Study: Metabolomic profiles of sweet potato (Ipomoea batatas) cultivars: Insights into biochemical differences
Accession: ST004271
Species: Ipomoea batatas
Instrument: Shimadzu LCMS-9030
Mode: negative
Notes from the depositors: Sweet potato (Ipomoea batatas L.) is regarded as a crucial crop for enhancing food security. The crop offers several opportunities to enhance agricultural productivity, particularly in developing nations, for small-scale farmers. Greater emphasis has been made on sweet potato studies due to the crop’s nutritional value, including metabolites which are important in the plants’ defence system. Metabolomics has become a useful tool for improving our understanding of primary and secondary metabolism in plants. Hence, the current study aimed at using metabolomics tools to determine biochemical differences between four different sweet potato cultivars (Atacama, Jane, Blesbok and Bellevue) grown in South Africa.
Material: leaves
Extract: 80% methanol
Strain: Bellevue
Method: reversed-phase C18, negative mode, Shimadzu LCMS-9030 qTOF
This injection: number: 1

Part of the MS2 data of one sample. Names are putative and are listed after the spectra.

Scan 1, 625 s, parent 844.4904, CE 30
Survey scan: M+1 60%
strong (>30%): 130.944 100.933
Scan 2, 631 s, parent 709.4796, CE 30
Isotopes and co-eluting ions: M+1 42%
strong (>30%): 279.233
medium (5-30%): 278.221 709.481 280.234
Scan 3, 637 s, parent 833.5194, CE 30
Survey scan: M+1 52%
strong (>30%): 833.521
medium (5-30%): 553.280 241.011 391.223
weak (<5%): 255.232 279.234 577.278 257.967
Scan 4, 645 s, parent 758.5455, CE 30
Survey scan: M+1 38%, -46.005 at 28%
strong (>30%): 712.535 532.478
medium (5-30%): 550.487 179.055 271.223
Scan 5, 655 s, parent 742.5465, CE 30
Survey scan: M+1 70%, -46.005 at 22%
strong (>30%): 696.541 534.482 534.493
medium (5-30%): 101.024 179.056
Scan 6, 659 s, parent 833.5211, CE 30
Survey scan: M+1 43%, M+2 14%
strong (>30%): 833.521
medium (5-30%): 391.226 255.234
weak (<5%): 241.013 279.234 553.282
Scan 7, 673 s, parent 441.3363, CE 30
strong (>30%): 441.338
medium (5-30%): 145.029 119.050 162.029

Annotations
1 (844.4904): Not annotated.
2 (709.4796): Likely formula C40H71O8P ([M-H]-, ion C40H70O8P-). Likely class: Glycerophospholipids.
Ranked candidates for C40H71O8P [M-H]-: CCC=CCC=CCC=CCCCCCCCC(=O)OC(COC(=O)CCCCCCCC=CCCCCCCCC)COP(=O)(O)OC, p=0.25 | CCC=CCC=CCC=CCCCCCCCCCC(=O)OC(COC(=O)CCCCCCCC=CCCCCCC)COP(=O)(O)OC, p=0.07 | CCCCC=CCC=CCCCCCCCC(=O)OCC(COP(=O)(O)OCC)OC(=O)CCCCCCCC=CCC=CCCCCC, p=0.06 | CCCC=CCC=CCCCCCCCC(=O)OCC(COP(=O)(O)OCCC)OC(=O)CCCCCCCC=CCC=CCCCCC, p=0.04 | other, p=0.58
Peak formulas, by exact mass: 709.481 = C40H70O8P- precursor | 279.233 = C18H31O2-
3 (833.5194): PI 16:0_18:2, C43H79O13P, [M-H]-; phosphatidylinositol by its class-specific fragments.
Peak formulas, by exact mass: 833.521 = C43H78O13P- precursor | 577.278 = C27H46O11P- | 255.232 = C16H31O2- | 241.011 = C6H10O8P-
4 (758.5455): Composition C41H76NO11-; not identified further. Likely class: Sphingolipids.
Peak formulas, by exact mass: 712.535 = C40H74NO9- loss of CH2O2 | 179.055 = C6H11O6-
5 (742.5465): Composition C41H76NO10-; not identified further.
Peak formulas, by exact mass: 696.541 = C40H74NO8- loss of CH2O2 | 534.482 = C38H62O-• | 179.056 = C6H11O6- | 101.024 = C4H5O3-
6 (833.5211): PI 16:0_18:2, C43H79O13P, [M-H]-; phosphatidylinositol by its class-specific fragments.
Peak formulas, by exact mass: 833.521 = C43H78O13P- precursor | 391.226 = C19H36O6P-
7 (441.3363): Likely formula C29H46O3 ([M-H]-, ion C29H45O3-).
Ranked candidates for C29H46O3 [M-H]-: CCCCCCCCC=CCCCCCCCCCCOC(=O)C=Cc1ccc(O)cc1 (in silico), p=0.12 | other, p=0.88
Peak formulas, by exact mass: 441.338 = C29H45O3- precursor | 145.029 = C9H5O2- | 119.050 = C8H7O-
